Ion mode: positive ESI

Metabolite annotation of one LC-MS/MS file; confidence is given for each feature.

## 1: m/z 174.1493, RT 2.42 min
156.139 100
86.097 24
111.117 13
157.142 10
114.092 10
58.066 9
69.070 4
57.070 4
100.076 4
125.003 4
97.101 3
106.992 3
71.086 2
C9H20NO2+; most likely C9H19NO2 as [M+H]+. No structure assigned.
Fragment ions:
  57.070 C4H9+ (C5H11NO2 lost)
  58.066 C3H8N+ (C6H12O2 lost)
  69.070 C5H9+ (C4H11NO2 lost)
  86.097 C5H12N+ (C4H8O2 lost)
  100.076 C5H10NO+ (C4H10O lost)
  111.117 C8H15+ (CH5NO2 lost)
  114.092 C6H12NO+ (C3H8O lost)
  156.139 C9H18NO+ (H2O lost)

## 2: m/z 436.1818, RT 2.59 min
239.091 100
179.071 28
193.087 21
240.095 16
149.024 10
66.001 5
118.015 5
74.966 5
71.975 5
C18H30NO11+; most likely C18H26O11 as [M+NH4]+. No structure assigned.
Fragment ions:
  149.024 C8H5O3+
  179.071 C10H11O3+
  193.087 C11H13O3+
  239.091 C12H15O5+ (C6H15NO6 lost)

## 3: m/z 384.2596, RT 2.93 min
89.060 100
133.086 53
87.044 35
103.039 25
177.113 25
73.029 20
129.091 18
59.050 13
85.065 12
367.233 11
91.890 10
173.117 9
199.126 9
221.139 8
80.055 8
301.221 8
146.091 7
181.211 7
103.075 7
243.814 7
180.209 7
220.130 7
C17H38NO8+; most likely C17H34O8 as [M+NH4]+. No structure assigned. Class: Organooxygen compounds.
Fragment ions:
  59.050 C3H7O+
  73.029 C3H5O2+
  85.065 C5H9O+
  87.044 C4H7O2+
  89.060 C4H9O2+
  103.039 C4H7O3+
  103.075 C5H11O2+
  129.091 C7H13O2+
  133.086 C6H13O3+
  173.117 C9H17O3+
  177.113 C8H17O4+
  221.139 C10H21O5+ (C7H17NO3 lost)
  367.233 C17H35O8+ (NH3 lost)
Possible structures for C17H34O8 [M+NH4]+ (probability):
  C=CCOCCOCCOCCOCCOCCOCCOCCO (50%)
  not listed (50%)

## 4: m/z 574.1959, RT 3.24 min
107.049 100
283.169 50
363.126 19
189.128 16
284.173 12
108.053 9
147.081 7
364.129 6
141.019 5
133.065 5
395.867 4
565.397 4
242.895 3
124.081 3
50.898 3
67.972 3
Unassigned.

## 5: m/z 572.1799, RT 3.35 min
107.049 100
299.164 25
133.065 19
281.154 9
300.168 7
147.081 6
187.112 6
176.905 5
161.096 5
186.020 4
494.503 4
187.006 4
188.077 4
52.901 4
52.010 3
C25H34NO12S+; most likely C25H30O12S as [M+NH4]+. No structure assigned.
Fragment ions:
  107.049 C7H7O+
  133.065 C9H9O+
  147.081 C10H11O+
  161.096 C11H13O+
  187.006 C7H7O4S+
  187.112 C13H15O+
  281.154 C19H21O2+
  299.164 C19H23O3+

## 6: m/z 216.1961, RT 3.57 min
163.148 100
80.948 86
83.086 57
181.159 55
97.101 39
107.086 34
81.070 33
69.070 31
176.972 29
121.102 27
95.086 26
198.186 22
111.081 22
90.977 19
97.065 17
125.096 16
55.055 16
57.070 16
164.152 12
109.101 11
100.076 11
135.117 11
Ion formula C12H26NO2+; adduct and structure open.
Fragment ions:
  55.055 C4H7+ (C8H19NO2 lost)
  57.070 C4H9+ (C8H17NO2 lost)
  69.070 C5H9+ (C7H17NO2 lost)
  81.070 C6H9+ (C6H17NO2 lost)
  83.086 C6H11+ (C6H15NO2 lost)
  95.086 C7H11+ (C5H15NO2 lost)
  97.065 C6H9O+ (C6H17NO lost)
  97.101 C7H13+ (C5H13NO2 lost)
  100.076 C5H10NO+ (C7H16O lost)
  107.086 C8H11+ (C4H15NO2 lost)
  109.101 C8H13+ (C4H13NO2 lost)
  111.081 C7H11O+ (C5H15NO lost)
  121.102 C9H13+ (C3H13NO2 lost)
  135.117 C10H15+ (C2H11NO2 lost)
  163.148 C12H19+ (2 H2O + NH3 lost)
  181.159 C12H21O+ (H2O + NH3 lost)
  198.186 C12H24NO+ (H2O lost)
Possible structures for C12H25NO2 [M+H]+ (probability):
  12-hydroxydodecanamide, NC(=O)CCCCCCCCCCCO (15%)
  3-hydroxydodecanamide, CCCCCCCCCC(O)CC(N)=O (7%)
  not listed (78%)

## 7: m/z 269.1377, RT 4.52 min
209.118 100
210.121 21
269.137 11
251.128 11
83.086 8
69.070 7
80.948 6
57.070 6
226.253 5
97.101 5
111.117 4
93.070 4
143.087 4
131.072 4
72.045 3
C14H21O5+; most likely C14H20O5 as [M+H]+. No structure assigned.
Fragment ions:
  57.070 C4H9+
  69.070 C5H9+
  83.086 C6H11+ (C8H10O5 lost)
  97.101 C7H13+ (C7H8O5 lost)
  209.118 C12H17O3+ (C2H4O2 lost)
  251.128 C14H19O4+ (H2O lost)
  269.137 precursor
Possible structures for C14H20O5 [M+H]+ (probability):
  CCCCCc1oc(CCC(=O)O)c(C(=O)O)c1C (48%)
  not listed (52%)

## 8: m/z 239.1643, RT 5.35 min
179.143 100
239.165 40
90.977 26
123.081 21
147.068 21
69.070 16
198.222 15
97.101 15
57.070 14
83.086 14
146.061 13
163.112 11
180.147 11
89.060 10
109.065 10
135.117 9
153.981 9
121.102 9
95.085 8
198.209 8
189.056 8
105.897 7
C14H23O3+; most likely C14H22O3 as [M+H]+. No structure assigned.
Fragment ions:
  57.070 C4H9+ (C10H14O3 lost)
  69.070 C5H9+ (C9H14O3 lost)
  83.086 C6H11+ (C8H12O3 lost)
  95.085 C7H11+ (C7H12O3 lost)
  97.101 C7H13+ (C7H10O3 lost)
  109.065 C7H9O+ (C7H14O2 lost)
  121.102 C9H13+ (C5H10O3 lost)
  123.081 C8H11O+ (C6H12O2 lost)
  135.117 C10H15+ (C4H8O3 lost)
  163.112 C11H15O+ (C3H8O2 lost)
  179.143 C12H19O+ (C2H4O2 lost)
  239.165 precursor
Possible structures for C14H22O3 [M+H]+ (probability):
  3,4-Dimethyl-5-pentyl-2-furanpropanoic acid, CCCCCc1oc(CCC(=O)O)c(C)c1C (18%)
  not listed (82%)
